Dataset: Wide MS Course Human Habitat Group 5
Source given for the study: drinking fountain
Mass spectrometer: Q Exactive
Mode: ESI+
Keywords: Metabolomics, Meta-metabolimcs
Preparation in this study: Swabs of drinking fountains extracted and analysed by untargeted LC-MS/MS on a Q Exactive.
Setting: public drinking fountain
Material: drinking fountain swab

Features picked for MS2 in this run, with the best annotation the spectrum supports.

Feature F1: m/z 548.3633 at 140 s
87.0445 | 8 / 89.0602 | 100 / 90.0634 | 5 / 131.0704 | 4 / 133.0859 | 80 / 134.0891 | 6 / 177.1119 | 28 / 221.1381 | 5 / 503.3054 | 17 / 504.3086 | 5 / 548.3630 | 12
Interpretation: Likely formula C24H50O12 ([M+NH4]+, ion C24H54NO12+). Class: Organooxygen compounds. Confidence 0.94.
Annotated peaks: m/z 87.0445 C4H7O2+ | m/z 89.0602 C4H9O2+ | m/z 131.0704 C6H11O3+ | m/z 221.1381 C10H21O5+ | m/z 503.3054 C22H47O12+ | m/z 548.3630 C24H54NO12+ (precursor)
Chance of each structure for C24H50O12 [M+NH4]+: CCOCCOCCOCCOCCOCCOCCOCCOCCOCCOCCOCCO (in silico) (13%) | none of these (87%)

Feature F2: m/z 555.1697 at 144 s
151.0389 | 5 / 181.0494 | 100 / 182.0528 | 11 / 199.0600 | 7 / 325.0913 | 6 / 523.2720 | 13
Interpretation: Likely formula C25H30O14 ([M+H]+, ion C25H31O14+). Confidence 0.95.
Annotated peaks: m/z 151.0389 C8H7O3+ | m/z 181.0494 C9H9O4+ | m/z 199.0600 C9H11O5+ | m/z 325.0913 C15H17O8+

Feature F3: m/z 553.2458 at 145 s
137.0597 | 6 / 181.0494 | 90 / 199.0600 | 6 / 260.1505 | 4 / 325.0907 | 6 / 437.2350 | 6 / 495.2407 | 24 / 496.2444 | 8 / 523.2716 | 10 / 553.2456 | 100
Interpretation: Unassigned.

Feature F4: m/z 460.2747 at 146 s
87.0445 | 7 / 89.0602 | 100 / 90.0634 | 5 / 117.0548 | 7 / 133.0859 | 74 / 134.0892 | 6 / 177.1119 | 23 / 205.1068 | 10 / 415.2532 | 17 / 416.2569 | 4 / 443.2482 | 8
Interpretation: Likely formula C19H38O11 ([M+NH4]+, ion C19H42NO11+). Confidence 0.94.
Annotated peaks: m/z 87.0445 C4H7O2+ | m/z 89.0602 C4H9O2+ | m/z 117.0548 C5H9O3+ | m/z 205.1068 C9H17O5+ | m/z 415.2532 C18H39O10+ | m/z 443.2482 C19H39O11+
Chance of each structure for C19H38O11 [M+NH4]+: O=COCCOCCOCCOCCOCCOCCOCCOCCOCCO (in silico) (18%) | O=C(O)CCOCCOCCOCCOCCOCCOCCOCCOCCO (12%) | none of these (70%)

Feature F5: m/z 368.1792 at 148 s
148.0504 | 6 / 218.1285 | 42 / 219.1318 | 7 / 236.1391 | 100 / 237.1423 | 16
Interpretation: Likely formula C17H25N3O6 ([M+H]+, ion C17H26N3O6+). Class: Pyrimidine nucleosides. Confidence 0.93.
Annotated peaks: m/z 148.0504 C7H6N3O+ | m/z 218.1285 C12H16N3O+ | m/z 236.1391 C12H18N3O2+
Chance of each structure for C17H25N3O6 [M+H]+: CCCCCC(O)c1cnc2ccn(C3OC(CO)C(O)C3O)c(=O)n12 (in silico) (15%) | none of these (85%)

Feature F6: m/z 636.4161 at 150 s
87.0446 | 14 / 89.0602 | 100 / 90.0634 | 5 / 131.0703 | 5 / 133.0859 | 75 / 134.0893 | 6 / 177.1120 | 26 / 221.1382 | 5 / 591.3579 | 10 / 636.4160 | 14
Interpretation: Likely formula C28H58O14 ([M+NH4]+, ion C28H62NO14+). Confidence 0.94.
Annotated peaks: m/z 87.0446 C4H7O2+ | m/z 89.0602 C4H9O2+ | m/z 131.0703 C6H11O3+ | m/z 221.1382 C10H21O5+ | m/z 591.3579 C26H55O14+ | m/z 636.4160 C28H62NO14+ (precursor)
Chance of each structure for C28H58O14 [M+NH4]+: CCOCCOCCOCCOCCOCCOCCOCCOCCOCCOCCOCCOCCOCCO (19%) | OCCOCCOCCOCCOCCOCCOCCCCOCCOCCOCCOCCOCCOCCO (in silico) (13%) | none of these (68%)

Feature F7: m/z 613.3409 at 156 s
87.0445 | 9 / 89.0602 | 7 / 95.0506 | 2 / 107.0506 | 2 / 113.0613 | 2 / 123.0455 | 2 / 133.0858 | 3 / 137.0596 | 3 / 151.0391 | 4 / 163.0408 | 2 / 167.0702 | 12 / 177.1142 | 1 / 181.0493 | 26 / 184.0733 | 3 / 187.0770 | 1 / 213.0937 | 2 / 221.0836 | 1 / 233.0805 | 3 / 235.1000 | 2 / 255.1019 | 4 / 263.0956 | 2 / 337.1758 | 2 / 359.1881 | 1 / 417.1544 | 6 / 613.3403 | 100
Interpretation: [M+Na]+ of C26H54O14: HO-PEG13-OH, OCCOCCOCCOCCOCCOCCOCCOCCOCCOCCOCCOCCOCCO. Class: Organooxygen compounds. Another ion of the same compound would help confirm this. Confidence 0.91.
Annotated peaks: m/z 87.0445 C4H7O2+ | m/z 89.0602 C4H9O2+ from *CCOCCO | m/z 137.0596 C8H9O2+ | m/z 151.0391 C8H7O3+ | m/z 167.0702 C9H11O3+ | m/z 181.0493 C9H9O4+ | m/z 184.0733 C9H12O4+• | m/z 233.0805 C13H13O4+ | m/z 255.1019 C16H15O3+ | m/z 613.3403 C26H54NaO14+ (precursor)

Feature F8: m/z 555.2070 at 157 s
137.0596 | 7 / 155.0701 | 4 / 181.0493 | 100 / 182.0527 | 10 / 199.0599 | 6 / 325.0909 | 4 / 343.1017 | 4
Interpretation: Likely formula C26H34O13 ([M+H]+, ion C26H35O13+). Confidence 0.99.
Annotated peaks: m/z 137.0596 C8H9O2+ | m/z 155.0701 C8H11O3+ | m/z 181.0493 C9H9O4+ | m/z 199.0599 C9H11O5+ | m/z 325.0909 C15H17O8+ | m/z 343.1017 C15H19O9+
Chance of each structure for C26H34O13 [M+H]+: COc1cc(C(=O)OCC2OC(Oc3c(OC)cc(CCCO)cc3OC)C(O)C(O)C2O)cc(OC)c1O (in silico) (12%) | none of these (88%)

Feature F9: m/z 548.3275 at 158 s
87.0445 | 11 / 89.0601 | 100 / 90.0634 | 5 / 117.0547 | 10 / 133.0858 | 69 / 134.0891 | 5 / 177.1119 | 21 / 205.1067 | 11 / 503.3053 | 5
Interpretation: Likely formula C23H46O13 ([M+NH4]+, ion C23H50NO13+). Confidence 0.99.
Annotated peaks: m/z 87.0445 C4H7O2+ | m/z 89.0601 C4H9O2+ | m/z 117.0547 C5H9O3+ | m/z 205.1067 C9H17O5+ | m/z 503.3053 C22H47O12+
Chance of each structure for C23H46O13 [M+NH4]+: O=C(O)CCOCCOCCOCCOCCOCCOCCOCCOCCOCCOCCO (20%) | COC(=O)COCCOCCOCCOCCOCCOCCOCCOCCOCCOCCO (12%) | O=COCCOCCOCCOCCOCCOCCOCCOCCOCCOCCOCCO (in silico) (11%) | none of these (57%)

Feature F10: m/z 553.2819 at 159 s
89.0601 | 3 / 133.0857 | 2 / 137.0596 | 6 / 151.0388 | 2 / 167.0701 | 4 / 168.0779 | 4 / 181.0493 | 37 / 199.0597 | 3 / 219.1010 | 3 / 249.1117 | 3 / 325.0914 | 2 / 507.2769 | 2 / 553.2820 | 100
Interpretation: Likely formula C23H46O13 ([M+Na]+, ion C23H46NaO13+). Class: Carboxylic acids and derivatives. Another ion of the same compound would help confirm this. Confidence 0.92.
Annotated peaks: m/z 89.0601 C4H9O2+ | m/z 137.0596 C8H9O2+ | m/z 151.0388 C8H7O3+ | m/z 167.0701 C9H11O3+ | m/z 168.0779 C9H12O3+• | m/z 181.0493 C9H9O4+ | m/z 199.0597 C9H11O5+ | m/z 219.1010 C13H15O3+ | m/z 249.1117 C14H17O4+ | m/z 507.2769 C22H44NaO11+ | m/z 553.2820 C23H46NaO13+ (precursor)

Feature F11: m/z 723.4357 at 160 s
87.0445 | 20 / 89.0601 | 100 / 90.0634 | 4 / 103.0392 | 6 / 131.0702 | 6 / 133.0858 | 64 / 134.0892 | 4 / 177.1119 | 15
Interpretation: [M+H]+ of C32H66O17: HO-PEG16-OH, OCCOCCOCCOCCOCCOCCOCCOCCOCCOCCOCCOCCOCCOCCOCCOCCO. Class: Organooxygen compounds. Confidence 0.95.
Annotated peaks: m/z 87.0445 C4H7O2+ | m/z 89.0601 C4H9O2+ from *CCOCCO | m/z 103.0392 C4H7O3+ | m/z 131.0702 C6H11O3+
Chance of each structure for C32H66O17 [M+H]+: HO-PEG16-OH, OCCOCCOCCOCCOCCOCCOCCOCCOCCOCCOCCOCCOCCOCCOCCOCCO (95%) | none of these (5%)

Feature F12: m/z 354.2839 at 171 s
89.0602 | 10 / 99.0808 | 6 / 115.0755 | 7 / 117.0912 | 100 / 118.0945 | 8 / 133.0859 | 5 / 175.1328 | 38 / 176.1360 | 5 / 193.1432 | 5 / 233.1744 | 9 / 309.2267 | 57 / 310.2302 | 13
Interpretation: Likely formula C17H36O6 ([M+NH4]+, ion C17H40NO6+). Confidence 0.93.
Annotated peaks: m/z 89.0602 C4H9O2+ | m/z 99.0808 C6H11O+ | m/z 115.0755 C6H11O2+ | m/z 117.0912 C6H13O2+ | m/z 175.1328 C9H19O3+ | m/z 193.1432 C9H21O4+ | m/z 309.2267 C15H33O6+
Chance of each structure for C17H36O6 [M+NH4]+: CCOCC(C)OCC(C)OCC(C)OCC(C)OCC(C)O (17%) | CCOC(C)COC(C)COC(C)COC(C)COC(C)CO (5%) | none of these (78%)

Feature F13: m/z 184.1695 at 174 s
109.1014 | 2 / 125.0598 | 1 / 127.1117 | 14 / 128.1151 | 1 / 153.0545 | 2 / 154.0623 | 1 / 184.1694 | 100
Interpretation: The ion is C11H22NO+. Confidence 1.00.
Annotated peaks: m/z 109.1014 C8H13+ | m/z 127.1117 C8H15O+ | m/z 184.1694 C11H22NO+ (precursor)

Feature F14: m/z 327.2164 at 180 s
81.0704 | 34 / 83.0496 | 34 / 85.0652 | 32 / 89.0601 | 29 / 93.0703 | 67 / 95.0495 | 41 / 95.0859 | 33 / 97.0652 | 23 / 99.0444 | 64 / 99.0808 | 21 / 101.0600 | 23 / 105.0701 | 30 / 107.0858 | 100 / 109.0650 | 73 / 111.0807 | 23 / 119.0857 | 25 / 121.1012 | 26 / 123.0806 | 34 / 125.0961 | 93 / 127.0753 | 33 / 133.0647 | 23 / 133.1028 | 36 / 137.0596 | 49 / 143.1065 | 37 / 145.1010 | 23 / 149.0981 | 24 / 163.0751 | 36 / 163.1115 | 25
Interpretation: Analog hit: FA 18:3;O2 | [M+H-H2O]+ | delta +34.0055 | +H2O2. That gives C18H31O5+. The link is tentative.
Annotated peaks: m/z 81.0704 C6H9+ | m/z 83.0496 C5H7O+ | m/z 85.0652 C5H9O+ | m/z 93.0703 C7H9+ | m/z 95.0495 C6H7O+ | m/z 95.0859 C7H11+ | m/z 97.0652 C6H9O+ | m/z 101.0600 C5H9O2+ | m/z 105.0701 C8H9+ | m/z 107.0858 C8H11+ | m/z 109.0650 C7H9O+ | m/z 111.0807 C7H11O+ | m/z 119.0857 C9H11+ | m/z 121.1012 C9H13+ | m/z 123.0806 C8H11O+ | m/z 125.0961 C8H13O+ | m/z 127.0753 C7H11O2+ | m/z 143.1065 C8H15O2+ | m/z 145.1010 C11H13+ | m/z 163.1115 C11H15O+

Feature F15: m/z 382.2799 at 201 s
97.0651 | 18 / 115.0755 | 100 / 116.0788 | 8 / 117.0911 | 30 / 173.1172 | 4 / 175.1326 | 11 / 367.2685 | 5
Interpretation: Likely formula C18H36O7 ([M+NH4]+, ion C18H40NO7+). Class: Organooxygen compounds. Confidence 0.97.
Annotated peaks: m/z 97.0651 C6H9O+ | m/z 115.0755 C6H11O2+ | m/z 117.0911 C6H13O2+ | m/z 173.1172 C9H17O3+ | m/z 175.1326 C9H19O3+
Chance of each structure for C18H36O7 [M+NH4]+: CC(O)COC(C)COC(C)COC(C)COC(C)COCC1CO1 (in silico) (7%) | CC(O)COC(C)COCC(C)OCC(C)OCC1COC(C)(C)O1 (4%) | CC(=O)COCC(C)OCC(C)OCC(C)OCC(C)OCC(C)O (in silico) (3%) | none of these (86%)

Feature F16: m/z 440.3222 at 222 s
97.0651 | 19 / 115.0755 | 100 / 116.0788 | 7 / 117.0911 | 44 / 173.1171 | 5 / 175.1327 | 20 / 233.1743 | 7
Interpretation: Likely formula C21H42O8 ([M+NH4]+, ion C21H46NO8+). Confidence 0.98.
Annotated peaks: m/z 97.0651 C6H9O+ | m/z 115.0755 C6H11O2+ | m/z 117.0911 C6H13O2+ | m/z 173.1171 C9H17O3+ | m/z 175.1327 C9H19O3+ | m/z 233.1743 C12H25O4+
Chance of each structure for C21H42O8 [M+NH4]+: CC(O)COC(C)COC(C)COC(C)COC(C)COC(C)COCC1CO1 (in silico) (13%) | none of these (87%)

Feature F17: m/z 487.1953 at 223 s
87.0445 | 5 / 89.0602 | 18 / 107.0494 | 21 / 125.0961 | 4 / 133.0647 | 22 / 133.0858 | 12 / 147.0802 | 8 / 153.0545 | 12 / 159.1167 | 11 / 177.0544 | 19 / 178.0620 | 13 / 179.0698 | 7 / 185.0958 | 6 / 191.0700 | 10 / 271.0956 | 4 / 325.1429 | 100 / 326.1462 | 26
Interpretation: The ion is best explained as C26H31O9+.
Annotated peaks: m/z 87.0445 C4H7O2+ | m/z 89.0602 C4H9O2+ | m/z 107.0494 C7H7O+ | m/z 125.0961 C8H13O+ | m/z 133.0647 C9H9O+ | m/z 147.0802 C10H11O+ | m/z 153.0545 C8H9O3+ | m/z 159.1167 C12H15+ | m/z 177.0544 C10H9O3+ | m/z 178.0620 C10H10O3+• | m/z 179.0698 C10H11O3+ | m/z 185.0958 C13H13O+ | m/z 191.0700 C11H11O3+ | m/z 271.0956 C16H15O4+ | m/z 325.1429 C20H21O4+

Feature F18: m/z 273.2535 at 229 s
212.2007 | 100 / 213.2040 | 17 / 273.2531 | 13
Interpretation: The ion is C15H33N2O2+. Confidence 0.99.
Annotated peaks: m/z 212.2007 C13H26NO+ | m/z 273.2531 C15H33N2O2+ (precursor)

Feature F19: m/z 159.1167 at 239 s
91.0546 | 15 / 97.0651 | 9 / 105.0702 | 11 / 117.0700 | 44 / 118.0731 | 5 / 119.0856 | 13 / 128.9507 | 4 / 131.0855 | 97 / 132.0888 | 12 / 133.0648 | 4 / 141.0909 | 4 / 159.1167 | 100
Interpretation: The ion is C12H15+. Confidence 1.00.
Annotated peaks: m/z 91.0546 C7H7+ | m/z 105.0702 C8H9+ | m/z 117.0700 C9H9+ | m/z 119.0856 C9H11+ | m/z 131.0855 C10H11+ | m/z 159.1167 C12H15+ (precursor)

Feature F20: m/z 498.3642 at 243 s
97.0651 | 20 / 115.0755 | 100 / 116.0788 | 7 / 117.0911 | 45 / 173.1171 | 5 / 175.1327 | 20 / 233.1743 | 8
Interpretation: Likely formula C24H48O9 ([M+NH4]+, ion C24H52NO9+). Confidence 0.92.
Annotated peaks: m/z 97.0651 C6H9O+ | m/z 115.0755 C6H11O2+ | m/z 117.0911 C6H13O2+ | m/z 173.1171 C9H17O3+ | m/z 175.1327 C9H19O3+ | m/z 233.1743 C12H25O4+

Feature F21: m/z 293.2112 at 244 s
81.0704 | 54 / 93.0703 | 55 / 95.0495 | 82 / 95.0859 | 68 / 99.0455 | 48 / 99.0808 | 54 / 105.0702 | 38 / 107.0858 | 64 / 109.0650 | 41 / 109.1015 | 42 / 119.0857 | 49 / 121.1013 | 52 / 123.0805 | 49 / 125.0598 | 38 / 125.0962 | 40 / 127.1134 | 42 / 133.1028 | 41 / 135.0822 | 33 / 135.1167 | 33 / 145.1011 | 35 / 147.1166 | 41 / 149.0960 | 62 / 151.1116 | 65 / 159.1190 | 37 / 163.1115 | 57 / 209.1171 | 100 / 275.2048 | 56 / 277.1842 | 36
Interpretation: Unassigned.

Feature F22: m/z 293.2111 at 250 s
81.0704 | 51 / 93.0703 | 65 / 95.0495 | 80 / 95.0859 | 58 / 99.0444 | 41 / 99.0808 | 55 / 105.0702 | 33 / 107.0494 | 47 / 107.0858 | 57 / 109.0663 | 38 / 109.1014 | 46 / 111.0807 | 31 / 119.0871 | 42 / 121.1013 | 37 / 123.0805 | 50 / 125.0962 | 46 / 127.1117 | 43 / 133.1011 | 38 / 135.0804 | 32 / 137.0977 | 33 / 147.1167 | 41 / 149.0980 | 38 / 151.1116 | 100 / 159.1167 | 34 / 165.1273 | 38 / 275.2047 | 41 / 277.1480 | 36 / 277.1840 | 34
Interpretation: Not annotated.
